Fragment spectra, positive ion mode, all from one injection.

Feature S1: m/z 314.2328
mz 83.0493 intens 13 [C5H7O+]; mz 85.0650 intens 22 [C5H9O+]; mz 93.0700 intens 18 [C7H9+]; mz 95.0856 intens 17 [C7H11+]; mz 107.0856 intens 18 [C8H11+]; mz 111.0805 intens 15 [C7H11O+]; mz 121.1012 intens 17; mz 127.0754 intens 63 [C7H11O2+]; mz 133.1013 intens 18; mz 153.0911 intens 16 [C9H13O2+]; mz 159.1170 intens 17 [C12H15+]; mz 167.1068 intens 26; mz 173.1326 intens 19; mz 185.1327 intens 16 [C14H17+]; mz 187.1481 intens 13 [C14H19+]; mz 203.1432 intens 14 [C14H19O+]; mz 209.1535 intens 13 [C13H21O2+]; mz 225.1639 intens 21 [C17H21+]; mz 243.1746 intens 34 [C17H23O+]; mz 261.1852 intens 88 [C17H25O2+]; mz 279.1955 intens 100 [C17H27O3+]; mz 297.2056 intens 45 [C17H29O4+]
What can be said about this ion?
Likely formula C17H28O4 ([M+NH4]+, ion C17H32NO4+). Eluted at 8.2 min.

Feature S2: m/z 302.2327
mz 81.0700 intens 10 [C6H9+]; mz 85.0649 intens 38 [C5H9O+]; mz 95.0855 intens 15 [C7H11+]; mz 105.0699 intens 12 [C8H9+]; mz 107.0855 intens 29 [C8H11+]; mz 113.0596 intens 23 [C6H9O2+]; mz 119.0855 intens 14 [C9H11+]; mz 121.1011 intens 12; mz 133.1011 intens 8; mz 143.0855 intens 11 [C11H11+]; mz 157.1012 intens 13 [C12H13+]; mz 159.1168 intens 26 [C12H15+]; mz 161.1324 intens 10 [C12H17+]; mz 173.1324 intens 11 [C13H17+]; mz 177.1274 intens 8; mz 191.1430 intens 17 [C13H19O+]; mz 199.1481 intens 35 [C15H19+]; mz 209.1536 intens 62 [C13H21O2+]; mz 217.1587 intens 49 [C15H21O+]; mz 225.1485 intens 14 [C13H21O3+]; mz 235.1692 intens 75 [C15H23O2+]; mz 253.1797 intens 100 [C15H25O3+]
What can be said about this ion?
Ion formula C16H32NO4+; adduct and structure open. Eluted at 8.1 min.

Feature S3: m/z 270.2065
mz 81.0701 intens 13 [C6H9+]; mz 85.0649 intens 51 [C5H9O+]; mz 93.0700 intens 9 [C7H9+]; mz 95.0856 intens 20 [C7H11+]; mz 105.0699 intens 16 [C8H9+]; mz 107.0856 intens 39 [C8H11+]; mz 113.0597 intens 27 [C6H9O2+]; mz 119.0856 intens 16 [C9H11+]; mz 121.1012 intens 15; mz 133.1013 intens 13; mz 143.0856 intens 13 [C11H11+]; mz 157.1013 intens 15 [C12H13+]; mz 159.1170 intens 34 [C12H15+]; mz 161.1326 intens 13 [C12H17+]; mz 173.1325 intens 14 [C13H17+]; mz 177.1276 intens 11 [C12H17O+]; mz 191.1431 intens 22 [C13H19O+]; mz 199.1482 intens 45 [C15H19+]; mz 209.1537 intens 72 [C13H21O2+]; mz 217.1589 intens 61 [C15H21O+]; mz 235.1694 intens 98 [C15H23O2+]; mz 253.1800 intens 100 [C15H25O3+]
Best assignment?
Likely formula C15H24O3 ([M+NH4]+, ion C15H28NO3+). Eluted at 8.5 min.

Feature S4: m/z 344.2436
mz 95.0856 intens 11 [C7H11+]; mz 107.0856 intens 11 [C8H11+]; mz 111.0805 intens 19 [C7H11O+]; mz 121.1012 intens 15; mz 125.0962 intens 12 [C8H13O+]; mz 139.0755 intens 24 [C8H11O2+]; mz 139.1118 intens 12 [C9H15O+]; mz 147.1169 intens 14 [C11H15+]; mz 149.0963 intens 11; mz 153.0912 intens 14 [C9H13O2+]; mz 165.1275 intens 41 [C11H17O+]; mz 167.1068 intens 23; mz 183.1019 intens 11 [C10H15O3+]; mz 195.1017 intens 28; mz 205.1225 intens 35; mz 209.1174 intens 15; mz 223.1331 intens 33; mz 273.1851 intens 22 [C18H25O2+]; mz 291.1956 intens 100 [C18H27O3+]; mz 309.2060 intens 72 [C18H29O4+]; mz 327.2168 intens 42 [C18H31O5+]; mz 344.2445 intens 14 [C18H34NO5+ precursor]
What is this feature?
Likely formula C18H30O5 ([M+NH4]+, ion C18H34NO5+). Eluted at 8.4 min.

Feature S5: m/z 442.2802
mz 85.0650 intens 30 [C5H9O+]; mz 93.0699 intens 30 [C7H9+]; mz 95.0492 intens 36 [C6H7O+]; mz 95.0856 intens 32 [C7H11+]; mz 99.0441 intens 59 [C5H7O2+]; mz 107.0856 intens 35 [C8H11+]; mz 109.0649 intens 42 [C7H9O+]; mz 111.0805 intens 40 [C7H11O+]; mz 121.1012 intens 27; mz 123.0805 intens 39; mz 125.0598 intens 30; mz 127.0755 intens 29 [C7H11O2+]; mz 133.1013 intens 29; mz 149.0964 intens 38; mz 153.0912 intens 42 [C9H13O2+]; mz 165.0912 intens 51; mz 167.1069 intens 50; mz 183.1018 intens 100 [C10H15O3+]; mz 209.1170 intens 30 [C12H17O3+]; mz 267.1591 intens 41 [C15H23O4+]; mz 389.2322 intens 54 [C23H33O5+]; mz 407.2451 intens 49
Identity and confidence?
Likely formula C23H36O7 ([M+NH4]+, ion C23H40NO7+). Eluted at 8.5 min.

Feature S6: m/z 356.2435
mz 81.0701 intens 22 [C6H9+]; mz 85.0650 intens 23 [C5H9O+]; mz 95.0856 intens 26 [C7H11+]; mz 97.0649 intens 35 [C6H9O+]; mz 99.0441 intens 16 [C5H7O2+]; mz 101.0598 intens 19 [C5H9O2+]; mz 111.0805 intens 36 [C7H11O+]; mz 115.0755 intens 16 [C6H11O2+]; mz 129.0547 intens 21 [C6H9O3+]; mz 139.0755 intens 72 [C8H11O2+]; mz 147.1169 intens 24 [C11H15+]; mz 151.0755 intens 21 [C9H11O2+]; mz 157.0862 intens 100 [C8H13O3+]; mz 165.1276 intens 20 [C11H17O+]; mz 183.1380 intens 21 [C11H19O2+]; mz 200.1646 intens 48 [C11H22NO2+]; mz 221.1537 intens 17 [C14H21O2+]; mz 285.1849 intens 16 [C19H25O2+]; mz 303.1949 intens 36 [C19H27O3+]; mz 321.2065 intens 45 [C19H29O4+]; mz 339.2166 intens 52 [C19H31O5+]; mz 356.2439 intens 21 [C19H34NO5+ precursor]
Annotation?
Ion formula C19H34NO5+; adduct and structure open. Eluted at 8.3 min.

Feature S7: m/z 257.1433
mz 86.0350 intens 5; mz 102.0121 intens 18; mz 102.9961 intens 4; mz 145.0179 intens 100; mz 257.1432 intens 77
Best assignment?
Likely formula C11H20N4OS ([M+H]+, ion C11H21N4OS+). Eluted at 8.4 min.

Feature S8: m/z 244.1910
mz 81.0700 intens 7 [C6H9+]; mz 83.0857 intens 8 [C6H11+]; mz 93.0699 intens 7 [C7H9+]; mz 95.0856 intens 4 [C7H11+]; mz 97.0648 intens 4 [C6H9O+]; mz 107.0855 intens 6 [C8H11+]; mz 109.1012 intens 3; mz 111.0805 intens 4 [C7H11O+]; mz 121.1012 intens 4; mz 135.1168 intens 3; mz 149.1326 intens 31 [C11H17+]; mz 159.1170 intens 6 [C12H15+]; mz 166.1591 intens 23 [C11H20N+]; mz 167.1431 intens 15 [C11H19O+]; mz 177.1274 intens 4 [C12H17O+]; mz 184.1697 intens 6 [C11H22NO+]; mz 194.1540 intens 11 [C12H20NO+]; mz 195.1380 intens 2; mz 212.1646 intens 100 [C12H22NO2+]; mz 244.1899 intens 2 [C13H26NO3+ precursor]
What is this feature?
Likely formula C13H25NO3 ([M+H]+, ion C13H26NO3+). Likely class: Fatty Acyls. Eluted at 8.4 min.

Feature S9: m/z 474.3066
mz 85.0649 intens 6 [C5H9O+]; mz 95.0492 intens 6 [C6H7O+]; mz 95.0856 intens 5 [C7H11+]; mz 99.0441 intens 15 [C5H7O2+]; mz 107.0855 intens 6 [C8H11+]; mz 109.0649 intens 7 [C7H9O+]; mz 111.0805 intens 8 [C7H11O+]; mz 121.1012 intens 8; mz 123.0805 intens 10; mz 135.0805 intens 5; mz 139.0754 intens 6 [C8H11O2+]; mz 141.0910 intens 10 [C8H13O2+]; mz 149.0963 intens 9; mz 167.1068 intens 17; mz 171.1166 intens 5 [C13H15+]; mz 189.1274 intens 14 [C13H17O+]; mz 191.1067 intens 13 [C12H15O2+]; mz 207.1381 intens 13 [C13H19O2+]; mz 209.1173 intens 39 [C12H17O3+]; mz 231.1381 intens 17 [C15H19O2+]; mz 249.1487 intens 58 [C15H21O3+]; mz 267.1592 intens 100 [C15H23O4+]
What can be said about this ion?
Likely formula C24H40O8 ([M+NH4]+, ion C24H44NO8+). Eluted at 8.1 min.

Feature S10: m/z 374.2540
mz 85.0649 intens 24 [C5H9O+]; mz 95.0492 intens 13 [C6H7O+]; mz 95.0856 intens 14 [C7H11+]; mz 97.0649 intens 27 [C6H9O+]; mz 99.0441 intens 18 [C5H7O2+]; mz 107.0856 intens 16 [C8H11+]; mz 109.0649 intens 29 [C7H9O+]; mz 111.0805 intens 13 [C7H11O+]; mz 123.0805 intens 15; mz 125.0598 intens 53; mz 125.0961 intens 15 [C8H13O+]; mz 139.0754 intens 18 [C8H11O2+]; mz 149.0963 intens 17; mz 157.0862 intens 21 [C8H13O3+]; mz 167.0704 intens 100 [C9H11O3+]; mz 167.1068 intens 52; mz 183.1018 intens 14 [C10H15O3+]; mz 185.0812 intens 16 [C9H13O4+]; mz 289.1800 intens 13 [C18H25O3+]; mz 307.1899 intens 21 [C18H27O4+]; mz 311.1867 intens 20; mz 325.2009 intens 17 [C18H29O5+]
Identity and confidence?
Likely formula C19H32O6 ([M+NH4]+, ion C19H36NO6+). Eluted at 8.1 min.

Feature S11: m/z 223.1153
mz 105.0699 intens 2; mz 107.0855 intens 2; mz 148.0341 intens 3; mz 149.0235 intens 3; mz 151.0577 intens 17 [C9H11S+]; mz 157.1013 intens 8 [C12H13+]; mz 162.0498 intens 6; mz 163.0576 intens 100 [C10H11S+]; mz 163.1111 intens 2; mz 171.1169 intens 3; mz 172.1246 intens 44 [C13H16+•]; mz 176.0654 intens 12 [C11H12S+•]; mz 177.0732 intens 63 [C11H13S+]; mz 190.0811 intens 2; mz 205.1047 intens 20 [C13H17S+]; mz 223.1152 intens 66 [C13H19OS+ precursor]
Which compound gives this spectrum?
Ion formula C13H19OS+; adduct and structure open. Likely class: Thiophenols. Eluted at 8.1 min.

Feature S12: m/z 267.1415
mz 85.0649 intens 7 [C5H9O+]; mz 99.0441 intens 11 [C5H7O2+]; mz 109.0649 intens 7 [C7H9O+]; mz 121.1013 intens 8; mz 123.0805 intens 8; mz 125.0962 intens 7 [C8H13O+]; mz 149.0962 intens 6; mz 163.0578 intens 9 [C10H11S+]; mz 171.1169 intens 19 [C13H15+]; mz 176.0655 intens 7; mz 177.0733 intens 100 [C11H13S+]; mz 185.1325 intens 12 [C14H17+]; mz 189.1275 intens 9 [C13H17O+]; mz 191.0888 intens 26 [C12H15S+]; mz 191.1066 intens 9 [C12H15O2+]; mz 193.0683 intens 34 [C11H13OS+]; mz 200.1560 intens 73 [C15H20+•]; mz 205.1048 intens 51 [C13H17S+]; mz 209.1173 intens 10; mz 219.1204 intens 20 [C14H19S+]; mz 231.1376 intens 14 [C15H19O2+]; mz 249.1296 intens 71
What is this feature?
Ion formula C15H23O2S+; adduct and structure open. Eluted at 8.2 min.

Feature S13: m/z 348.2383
mz 81.0700 intens 5 [C6H9+]; mz 89.0598 intens 13 [C4H9O2+]; mz 91.0543 intens 6 [C7H7+]; mz 95.0491 intens 6 [C6H7O+]; mz 95.0856 intens 11 [C7H11+]; mz 97.0648 intens 7 [C6H9O+]; mz 99.0441 intens 5 [C5H7O2+]; mz 105.0699 intens 12 [C8H9+]; mz 107.0704 intens 17 [C4H11O3+]; mz 107.0856 intens 5 [C8H11+]; mz 109.0649 intens 5 [C7H9O+]; mz 113.0598 intens 5 [C6H9O2+]; mz 123.0805 intens 21; mz 125.0598 intens 39; mz 133.0649 intens 10 [C9H9O+]; mz 139.0755 intens 10 [C8H11O2+]; mz 141.0910 intens 15 [C8H13O2+]; mz 151.0755 intens 98 [C9H11O2+]; mz 163.1330 intens 75 [C8H19O3+]; mz 169.0861 intens 100 [C9H13O3+]; mz 263.1643 intens 6 [C16H23O3+]; mz 281.1750 intens 12 [C16H25O4+]
What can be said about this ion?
Likely formula C17H30O6 ([M+NH4]+, ion C17H34NO6+). Eluted at 8.5 min.

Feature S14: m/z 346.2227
mz 83.0856 intens 3; mz 93.0699 intens 4; mz 97.0648 intens 14 [C6H9O+]; mz 101.0597 intens 4; mz 109.1012 intens 22 [C8H13+]; mz 111.0804 intens 19 [C7H11O+]; mz 115.0754 intens 4 [C6H11O2+]; mz 119.0856 intens 2; mz 121.0648 intens 3; mz 127.0754 intens 3; mz 129.0546 intens 5 [C6H9O3+]; mz 137.0961 intens 2; mz 139.0754 intens 57 [C8H11O2+]; mz 155.1067 intens 22 [C9H15O2+]; mz 157.0860 intens 100 [C8H13O3+]; mz 169.0860 intens 3; mz 173.1173 intens 30 [C9H17O3+]; mz 185.0808 intens 5 [C9H13O4+]; mz 311.1854 intens 50 [C17H27O5+]; mz 329.1963 intens 6 [C17H29O6+]
Best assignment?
Likely formula C17H28O6 ([M+NH4]+, ion C17H32NO6+). Eluted at 8.1 min.

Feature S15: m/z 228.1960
mz 81.0701 intens 40 [C6H9+]; mz 83.0857 intens 37 [C6H11+]; mz 93.0700 intens 13 [C7H9+]; mz 95.0856 intens 100 [C7H11+]; mz 97.0649 intens 9 [C6H9O+]; mz 97.1012 intens 25 [C7H13+]; mz 105.0699 intens 7 [C8H9+]; mz 107.0856 intens 9 [C8H11+]; mz 109.1013 intens 65 [C8H13+]; mz 111.0805 intens 11 [C7H11O+]; mz 119.0856 intens 19 [C9H11+]; mz 123.1169 intens 8 [C9H15+]; mz 133.1013 intens 24; mz 135.1169 intens 7 [C10H15+]; mz 137.0963 intens 9; mz 147.1170 intens 13 [C11H15+]; mz 149.1326 intens 8 [C11H17+]; mz 151.1482 intens 10 [C11H19+]; mz 175.1483 intens 72 [C13H19+]; mz 193.1588 intens 30 [C13H21O+]; mz 211.1695 intens 10 [C13H23O2+]; mz 228.1964 intens 14 [C13H26NO2+ precursor]
What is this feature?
Ion formula C13H26NO2+; adduct and structure open. Likely class: Fatty Acyls. Eluted at 8.3 min.

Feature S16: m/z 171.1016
mz 81.0701 intens 4; mz 83.0494 intens 4; mz 83.0857 intens 4 [C6H11+]; mz 89.0710 intens 4; mz 93.0700 intens 10 [C7H9+]; mz 95.0492 intens 11 [C6H7O+]; mz 95.0856 intens 12 [C7H11+]; mz 97.0650 intens 5 [C6H9O+]; mz 100.1121 intens 28; mz 107.0856 intens 7 [C8H11+]; mz 109.0649 intens 8 [C7H9O+]; mz 109.1012 intens 3; mz 111.0805 intens 92 [C7H11O+]; mz 113.0961 intens 4 [C7H13O+]; mz 125.0965 intens 3; mz 135.0806 intens 4; mz 135.1170 intens 10; mz 142.1467 intens 4; mz 143.0858 intens 4; mz 153.0912 intens 100 [C9H13O2+]; mz 153.1265 intens 4; mz 156.0937 intens 4
Which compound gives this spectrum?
Ion formula C9H15O3+; adduct and structure open. Eluted at 8.5 min.

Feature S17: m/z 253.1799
mz 81.0700 intens 24 [C6H9+]; mz 85.0649 intens 64 [C5H9O+]; mz 93.0699 intens 23 [C7H9+]; mz 95.0492 intens 24 [C6H7O+]; mz 95.0855 intens 37 [C7H11+]; mz 99.0441 intens 47 [C5H7O2+]; mz 105.0699 intens 35 [C8H9+]; mz 107.0856 intens 60 [C8H11+]; mz 119.0856 intens 45 [C9H11+]; mz 121.1012 intens 27; mz 133.1012 intens 42; mz 143.0856 intens 29; mz 147.1168 intens 30 [C11H15+]; mz 157.1013 intens 45 [C12H13+]; mz 159.1169 intens 100 [C12H15+]; mz 173.1325 intens 69 [C13H17+]; mz 175.1118 intens 21 [C12H15O+]; mz 199.1481 intens 61 [C15H19+]; mz 209.1536 intens 23 [C13H21O2+]; mz 217.1587 intens 54 [C15H21O+]; mz 235.1329 intens 30; mz 235.1694 intens 37 [C15H23O2+]
Best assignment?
Ion formula C15H25O3+; adduct and structure open. Eluted at 8.1 min.

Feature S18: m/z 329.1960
mz 81.0700 intens 3; mz 83.0857 intens 5 [C6H11+]; mz 93.0699 intens 8 [C7H9+]; mz 95.0491 intens 3; mz 95.0855 intens 4 [C7H11+]; mz 97.0648 intens 22 [C6H9O+]; mz 99.0441 intens 4; mz 101.0597 intens 5 [C5H9O2+]; mz 109.0649 intens 4 [C7H9O+]; mz 109.1012 intens 29 [C8H13+]; mz 111.0805 intens 28 [C7H11O+]; mz 115.0754 intens 6 [C6H11O2+]; mz 119.0856 intens 4 [C9H11+]; mz 121.0648 intens 5 [C8H9O+]; mz 127.0754 intens 4 [C7H11O2+]; mz 129.0546 intens 6 [C6H9O3+]; mz 139.0754 intens 68 [C8H11O2+]; mz 155.1067 intens 18 [C9H15O2+]; mz 157.0860 intens 100 [C8H13O3+]; mz 173.1173 intens 25 [C9H17O3+]; mz 185.0810 intens 4 [C9H13O4+]; mz 311.1859 intens 26 [C17H27O5+]
Identity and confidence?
Ion formula C17H29O6+; adduct and structure open. Eluted at 8.1 min.

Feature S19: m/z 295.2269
mz 81.0701 intens 52 [C6H9+]; mz 85.0649 intens 49 [C5H9O+]; mz 93.0700 intens 68 [C7H9+]; mz 95.0856 intens 90 [C7H11+]; mz 99.0442 intens 94 [C5H7O2+]; mz 105.0700 intens 51 [C8H9+]; mz 107.0856 intens 100 [C8H11+]; mz 109.0649 intens 76 [C7H9O+]; mz 113.0962 intens 42 [C7H13O+]; mz 119.0857 intens 44 [C9H11+]; mz 121.1013 intens 93; mz 123.0805 intens 44; mz 125.0962 intens 41 [C8H13O+]; mz 131.0856 intens 53 [C10H11+]; mz 133.1013 intens 47; mz 149.0963 intens 73; mz 149.1327 intens 42 [C11H17+]; mz 159.1169 intens 49 [C12H15+]; mz 167.1068 intens 52; mz 259.1703 intens 47; mz 277.1811 intens 72; mz 295.2279 intens 41 [C18H31O3+ precursor]
What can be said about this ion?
Ion formula C18H31O3+; adduct and structure open. Eluted at 8.4 min.

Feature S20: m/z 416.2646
mz 85.0649 intens 7 [C5H9O+]; mz 95.0492 intens 6 [C6H7O+]; mz 99.0441 intens 15 [C5H7O2+]; mz 107.0856 intens 7 [C8H11+]; mz 109.0649 intens 28 [C7H9O+]; mz 111.0805 intens 7 [C7H11O+]; mz 121.1012 intens 6; mz 123.0805 intens 8; mz 139.0755 intens 6 [C8H11O2+]; mz 149.0962 intens 16; mz 151.0755 intens 100 [C9H11O2+]; mz 153.0911 intens 7 [C9H13O2+]; mz 165.0912 intens 9; mz 167.1068 intens 11; mz 183.1018 intens 11 [C10H15O3+]; mz 189.0581 intens 7; mz 191.1068 intens 26 [C12H15O2+]; mz 209.1174 intens 51 [C12H17O3+]; mz 227.1272 intens 7 [C12H19O4+]; mz 331.1909 intens 7 [C20H27O4+]; mz 349.2009 intens 11 [C20H29O5+]; mz 367.2119 intens 6 [C20H31O6+]
Best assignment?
Likely formula C21H34O7 ([M+NH4]+, ion C21H38NO7+). Eluted at 8.4 min.

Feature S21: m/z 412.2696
mz 85.0649 intens 27 [C5H9O+]; mz 93.0700 intens 23 [C7H9+]; mz 95.0492 intens 23 [C6H7O+]; mz 99.0441 intens 46 [C5H7O2+]; mz 101.0598 intens 22 [C5H9O2+]; mz 107.0856 intens 27 [C8H11+]; mz 109.0649 intens 37 [C7H9O+]; mz 111.0805 intens 22 [C7H11O+]; mz 121.1012 intens 23; mz 123.0805 intens 26; mz 127.0754 intens 25 [C7H11O2+]; mz 149.0962 intens 30; mz 153.0911 intens 21 [C9H13O2+]; mz 165.0912 intens 29; mz 167.1068 intens 57; mz 183.1019 intens 36 [C10H15O3+]; mz 205.1225 intens 23 [C13H17O2+]; mz 223.1325 intens 25 [C13H19O3+]; mz 241.1432 intens 100 [C13H21O4+]; mz 359.2216 intens 30 [C22H31O4+]; mz 377.1945 intens 27; mz 377.2332 intens 30 [C22H33O5+]
Annotation?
Likely formula C22H34O6 ([M+NH4]+, ion C22H38NO6+). Eluted at 8.3 min.

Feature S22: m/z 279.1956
mz 85.0650 intens 26 [C5H9O+]; mz 93.0700 intens 38 [C7H9+]; mz 95.0492 intens 56 [C6H7O+]; mz 95.0856 intens 75 [C7H11+]; mz 99.0441 intens 76 [C5H7O2+]; mz 107.0856 intens 35 [C8H11+]; mz 109.0649 intens 40 [C7H9O+]; mz 113.0961 intens 48 [C7H13O+]; mz 119.0856 intens 29 [C9H11+]; mz 121.1013 intens 28; mz 123.0805 intens 100; mz 133.1012 intens 35; mz 135.0805 intens 36; mz 145.1013 intens 52 [C11H13+]; mz 151.1119 intens 34 [C10H15O+]; mz 159.1169 intens 28 [C12H15+]; mz 161.1326 intens 35 [C12H17+]; mz 165.0911 intens 30; mz 185.1326 intens 43 [C14H17+]; mz 203.1432 intens 41 [C14H19O+]; mz 243.1747 intens 30 [C17H23O+]; mz 261.1852 intens 41 [C17H25O2+]
Best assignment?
Ion formula C17H27O3+; adduct and structure open. Eluted at 8.5 min.

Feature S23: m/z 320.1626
mz 93.0699 intens 14 [C7H9+]; mz 99.0441 intens 11 [C5H7O2+]; mz 101.0598 intens 40 [C5H9O2+]; mz 105.0700 intens 13 [C8H9+]; mz 111.0805 intens 11 [C7H11O+]; mz 121.1012 intens 55; mz 123.0805 intens 10; mz 129.0547 intens 19 [C6H9O3+]; mz 139.0755 intens 9 [C8H11O2+]; mz 139.1118 intens 24 [C9H15O+]; mz 171.1169 intens 22 [C13H15+]; mz 173.0962 intens 11 [C12H13O+]; mz 189.1274 intens 25 [C13H17O+]; mz 191.1067 intens 38 [C12H15O2+]; mz 207.1380 intens 20 [C13H19O2+]; mz 213.1276 intens 14; mz 231.1381 intens 44; mz 243.0785 intens 10 [C12H16ClO3+]; mz 249.1487 intens 100; mz 267.1592 intens 20; mz 285.1255 intens 44 [C15H22ClO3+]; mz 303.1359 intens 62 [C15H24ClO4+]
What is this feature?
Ion formula C15H27ClNO4+; adduct and structure open. Eluted at 8.2 min.

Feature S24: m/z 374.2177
mz 81.0700 intens 2; mz 85.0649 intens 4; mz 95.0856 intens 3; mz 97.0649 intens 20 [C6H9O+]; mz 99.0441 intens 3; mz 107.0856 intens 2; mz 109.0649 intens 3; mz 113.0598 intens 4; mz 121.0648 intens 4; mz 123.0805 intens 5; mz 125.0598 intens 50; mz 139.0755 intens 4; mz 149.0599 intens 7 [C9H9O2+]; mz 167.0704 intens 100 [C9H11O3+]; mz 167.1069 intens 5; mz 185.0810 intens 15 [C9H13O4+]; mz 207.1382 intens 3; mz 281.1752 intens 3; mz 289.1799 intens 3; mz 307.1899 intens 4; mz 325.2007 intens 5; mz 339.1813 intens 5 [C18H27O6+]
Annotation?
Likely formula C18H28O7 ([M+NH4]+, ion C18H32NO7+). Eluted at 8.2 min.

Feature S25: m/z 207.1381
mz 105.0699 intens 3; mz 119.0856 intens 4; mz 133.1012 intens 14; mz 143.0856 intens 8 [C11H11+]; mz 147.0804 intens 2; mz 147.1169 intens 3; mz 149.0962 intens 6; mz 156.0935 intens 6; mz 160.0884 intens 7; mz 161.0962 intens 63 [C11H13O+]; mz 161.1323 intens 8 [C12H17+]; mz 165.1272 intens 2; mz 171.1169 intens 20 [C13H15+]; mz 174.1040 intens 2; mz 179.1066 intens 4 [C11H15O2+]; mz 189.1274 intens 100 [C13H17O+]; mz 207.1380 intens 17 [C13H19O2+ precursor]
Which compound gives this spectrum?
Ion formula C13H19O2+; adduct and structure open. Eluted at 8.2 min.

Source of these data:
Source given for the study: environmental samples
Instrument: Q Exactive
Study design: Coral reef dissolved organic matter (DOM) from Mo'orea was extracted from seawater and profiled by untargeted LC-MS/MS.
Method: Q Exactive LC-MS/MS, PPL extract
Setting: coral reef, Mo'orea
Material: seawater DOM (PPL extract)
Project: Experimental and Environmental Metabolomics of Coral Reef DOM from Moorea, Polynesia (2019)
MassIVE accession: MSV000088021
